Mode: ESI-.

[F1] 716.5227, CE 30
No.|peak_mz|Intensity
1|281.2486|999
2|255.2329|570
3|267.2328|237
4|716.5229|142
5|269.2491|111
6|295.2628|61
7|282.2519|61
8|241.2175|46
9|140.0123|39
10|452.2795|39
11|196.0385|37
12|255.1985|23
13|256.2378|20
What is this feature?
Lipid: PE 16:0_18:1 (C39H76NO8P, [M-H]-). It comes off at 13.5 min.
Peaks:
  241.2175 C15H29O2-
  255.2329 C16H31O2-
  267.2328 C17H31O2-
  269.2491 C17H33O2-
  281.2486 C18H33O2-
  716.5229 C39H75NO8P- (precursor)

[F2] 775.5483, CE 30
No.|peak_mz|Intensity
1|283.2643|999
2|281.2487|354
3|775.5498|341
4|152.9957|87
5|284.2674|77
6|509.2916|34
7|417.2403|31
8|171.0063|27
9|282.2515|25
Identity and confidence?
Head-group and chain ions give phosphatidylglycerol (or its isomer BMP): PG 18:0_18:1, C42H81O10P, [M-H]-. It comes off at 13.3 min.
Peaks:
  152.9957 C3H6O5P-
  281.2487 C18H33O2-
  283.2643 C18H35O2-
  775.5498 C42H80O10P- (precursor)

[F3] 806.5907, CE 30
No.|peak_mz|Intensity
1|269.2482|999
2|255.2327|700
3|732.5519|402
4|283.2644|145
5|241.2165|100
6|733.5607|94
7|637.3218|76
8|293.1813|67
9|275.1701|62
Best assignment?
Lipid: PC 16:0_17:0 (C41H82NO8P, [M+CH3COO]-). The spectrum gives chain length, not branching or attachment site. It comes off at 13.5 min.
Peaks:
  241.2165 C15H29O2-
  255.2327 C16H31O2-
  269.2482 C17H33O2-
  283.2644 C18H35O2-

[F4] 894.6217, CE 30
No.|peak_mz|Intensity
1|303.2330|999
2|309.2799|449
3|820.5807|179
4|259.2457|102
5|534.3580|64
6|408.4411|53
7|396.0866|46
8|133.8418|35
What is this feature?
Ion formula C50H89NO10P-; adduct and structure open. Likely class: Glycerophospholipids. Estimated probability 1.00. It comes off at 13.4 min.
Peaks:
  303.2330 C20H31O2-
  309.2799 C20H37O2-

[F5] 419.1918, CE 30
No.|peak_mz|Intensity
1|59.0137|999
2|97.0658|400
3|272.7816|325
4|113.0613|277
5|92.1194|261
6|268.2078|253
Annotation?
Ion formula C19H31O10-; adduct and structure open. Another ion of the same compound would help confirm this. Estimated probability 0.90. It comes off at 13.2 min.
Peaks:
  59.0137 C2H3O2-
  97.0658 C6H9O-
  113.0613 C6H9O2-

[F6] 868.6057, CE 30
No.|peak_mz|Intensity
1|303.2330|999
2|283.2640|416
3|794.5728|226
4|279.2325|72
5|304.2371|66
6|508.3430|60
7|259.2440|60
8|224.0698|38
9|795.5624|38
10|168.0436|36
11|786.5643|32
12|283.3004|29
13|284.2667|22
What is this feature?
Lipid: PC 18:0_20:4 (C46H84NO8P, [M+CH3COO]-). Double-bond positions are not determined. It comes off at 13.5 min.
Peaks:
  279.2325 C18H31O2-
  283.2640 C18H35O2-
  303.2330 C20H31O2-

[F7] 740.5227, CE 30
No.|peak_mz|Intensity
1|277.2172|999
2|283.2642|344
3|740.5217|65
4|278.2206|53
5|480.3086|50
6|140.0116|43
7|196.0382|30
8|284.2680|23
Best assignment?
Lipid: PE 18:0_18:3 (C41H76NO8P, [M-H]-). Double-bond positions are not determined. It comes off at 13.4 min.
Peaks:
  140.0116 C2H7NO4P-
  277.2172 C18H29O2-
  283.2642 C18H35O2-
  480.3086 C23H47NO7P-
  740.5217 C41H75NO8P- (precursor)

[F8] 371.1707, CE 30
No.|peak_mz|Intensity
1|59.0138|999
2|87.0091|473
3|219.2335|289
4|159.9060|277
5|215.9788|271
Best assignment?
Ion formula C18H27O8-; adduct and structure open. Estimated probability 0.90. It comes off at 13.4 min.
Peaks:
  59.0138 C2H3O2-
  87.0091 C3H3O3-

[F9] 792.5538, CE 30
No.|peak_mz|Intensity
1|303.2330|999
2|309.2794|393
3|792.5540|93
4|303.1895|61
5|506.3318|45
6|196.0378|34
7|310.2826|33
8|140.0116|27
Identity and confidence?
Lipid: PE 20:1_20:4 (C45H80NO8P, [M-H]-). It comes off at 13.5 min.
Peaks:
  303.2330 C20H31O2-
  309.2794 C20H37O2-
  792.5540 C45H79NO8P- (precursor)

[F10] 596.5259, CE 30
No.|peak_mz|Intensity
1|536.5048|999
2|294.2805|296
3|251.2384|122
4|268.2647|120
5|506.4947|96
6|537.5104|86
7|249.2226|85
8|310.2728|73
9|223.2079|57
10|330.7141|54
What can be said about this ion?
Ion C36H70NO5-, likely [M+CH3COO]- of C34H67NO3; structure open. Likely class: Sphingolipids. Estimated probability 0.99. It comes off at 13.5 min.
Peaks:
  249.2226 C17H29O-
  251.2384 C17H31O-
  268.2647 C17H34NO-
  294.2805 C19H36NO-
  506.4947 C33H64NO2- (loss of C3H6O3)
  536.5048 C34H66NO3- (loss of C2H4O2)

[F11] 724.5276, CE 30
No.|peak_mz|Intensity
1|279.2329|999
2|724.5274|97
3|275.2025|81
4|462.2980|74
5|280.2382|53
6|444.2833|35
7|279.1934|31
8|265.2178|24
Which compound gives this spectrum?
Ion C41H75NO7P-, likely [M-H]- of C41H76NO7P; structure open. Likely class: Glycerophospholipids. Estimated probability 0.97. It comes off at 13.5 min.
Peaks:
  275.2025 C18H27O2-
  279.2329 C18H31O2-
  462.2980 C23H45NO6P-
  724.5274 C41H75NO7P- (precursor)

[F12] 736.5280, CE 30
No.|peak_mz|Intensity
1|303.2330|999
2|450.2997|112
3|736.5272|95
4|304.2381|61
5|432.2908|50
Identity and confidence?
Ion C42H75NO7P-, likely [M-H]- of C42H76NO7P; structure open. Likely class: Glycerophospholipids. Estimated probability 0.99. It comes off at 13.5 min.
Peaks:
  303.2330 C20H31O2-
  450.2997 C22H45NO6P-
  736.5272 C42H75NO7P- (precursor)

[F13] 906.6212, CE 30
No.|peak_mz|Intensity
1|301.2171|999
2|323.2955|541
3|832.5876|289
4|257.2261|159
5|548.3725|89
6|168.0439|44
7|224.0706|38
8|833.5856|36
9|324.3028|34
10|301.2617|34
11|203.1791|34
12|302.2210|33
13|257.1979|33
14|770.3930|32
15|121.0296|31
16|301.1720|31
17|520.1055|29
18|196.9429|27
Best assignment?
[M+CH3COO]- of PC 20:5_21:1, C49H86NO8P (rule-based lipid annotation). Double-bond positions are not determined. It comes off at 13.6 min.
Peaks:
  168.0439 C4H11NO4P-
  301.2171 C20H29O2-
  323.2955 C21H39O2-
  548.3725 C28H55NO7P-
  832.5876 C48H83NO8P- (loss of C3H6O2)

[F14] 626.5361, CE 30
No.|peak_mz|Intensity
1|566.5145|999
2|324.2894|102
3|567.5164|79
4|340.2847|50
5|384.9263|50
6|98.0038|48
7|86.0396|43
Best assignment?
Ion C37H72NO6-, likely [M+CH3COO]- of C35H69NO4; structure open. Estimated probability 0.97. It comes off at 13.7 min.
Peaks:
  340.2847 C20H38NO3-
  566.5145 C35H68NO4- (loss of C2H4O2)

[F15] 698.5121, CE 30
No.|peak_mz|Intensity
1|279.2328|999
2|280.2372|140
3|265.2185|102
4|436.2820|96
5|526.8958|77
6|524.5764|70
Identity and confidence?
Ion C39H73NO7P-, likely [M-H]- of C39H74NO7P; structure open. Estimated probability 0.95. It comes off at 13.3 min.
Peaks:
  279.2328 C18H31O2-
  436.2820 C21H43NO6P-

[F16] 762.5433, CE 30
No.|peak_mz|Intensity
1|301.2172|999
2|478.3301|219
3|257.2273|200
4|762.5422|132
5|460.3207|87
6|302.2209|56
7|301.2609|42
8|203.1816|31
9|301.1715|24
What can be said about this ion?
Ion C44H77NO7P-, likely [M-H]- of C44H78NO7P; structure open. Likely class: Glycerophospholipids. Estimated probability 0.99. It comes off at 13.4 min.
Peaks:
  257.2273 C19H29-
  301.2172 C20H29O2-
  460.3207 C24H47NO5P-
  478.3301 C24H49NO6P-
  762.5422 C44H77NO7P- (precursor)

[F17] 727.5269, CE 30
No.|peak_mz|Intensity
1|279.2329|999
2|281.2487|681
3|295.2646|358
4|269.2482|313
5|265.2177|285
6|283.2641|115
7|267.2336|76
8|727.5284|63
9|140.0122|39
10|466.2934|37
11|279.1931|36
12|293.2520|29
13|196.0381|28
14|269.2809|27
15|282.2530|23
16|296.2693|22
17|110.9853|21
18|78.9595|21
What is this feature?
Ion C41H76O8P-, likely [M-H]- of C41H77O8P; structure open. Estimated probability 0.94. It comes off at 13.4 min.
Peaks:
  265.2177 C17H29O2-
  267.2336 C17H31O2-
  269.2482 C17H33O2-
  279.2329 C18H31O2-
  281.2487 C18H33O2-
  283.2641 C18H35O2-
  295.2646 C19H35O2-
  727.5284 C41H76O8P- (precursor)
Ranked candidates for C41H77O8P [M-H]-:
  CCCCCC=CCC=CCCCCCCCCCC(=O)OC(COC(=O)CCCCCCCCCCCCCCCC)COP(=O)(O)OC 0.10
  CCCCCCCCC=CCCCCCCCC(=O)OCC(COP(=O)(O)OC)OC(=O)CCCCCCCC=CCCCCCCCCC 0.08
  CCCCC=CCC=CCCCCCCCC(=O)OC(COC(=O)CCCCCCCCCCCCCCCCCC)COP(=O)(O)OCC 0.06
  CCCCC=CCC=CCCCCCCCC(=O)OC(COC(=O)CCCCCCCCCCCCCCCCCCC)COP(=O)(O)OC 0.04
  none of these 0.72

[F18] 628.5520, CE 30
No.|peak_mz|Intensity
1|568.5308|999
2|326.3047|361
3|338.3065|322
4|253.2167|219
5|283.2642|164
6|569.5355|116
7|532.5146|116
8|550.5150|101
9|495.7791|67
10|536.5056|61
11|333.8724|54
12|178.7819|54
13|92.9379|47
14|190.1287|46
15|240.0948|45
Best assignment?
Ion C37H74NO6-, likely [M+CH3COO]- of C35H71NO4; structure open. Likely class: Sphingolipids. Estimated probability 0.97. It comes off at 13.6 min.
Peaks:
  253.2167 C16H29O2-
  283.2642 C18H35O2-
  338.3065 C21H40NO2-
  536.5056 C34H66NO3- (loss of C3H8O3)
  568.5308 C35H70NO4- (loss of C2H4O2)

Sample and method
Organism: Caenorhabditis elegans
MS platform: Thermo Orbitrap ID-X Tribrid
Sample: medium: NGM plates with OP50, 51 mM NaCl; genotype: wild type; time: day 1 adult; material: whole worms (day 1 adults); method: negative mode lipidomics, C18; chromatography: Reversed phase; Thermo Accucore Vanquish C18+ UHPLC (100 x 2.1mm, 1.5um)
Study: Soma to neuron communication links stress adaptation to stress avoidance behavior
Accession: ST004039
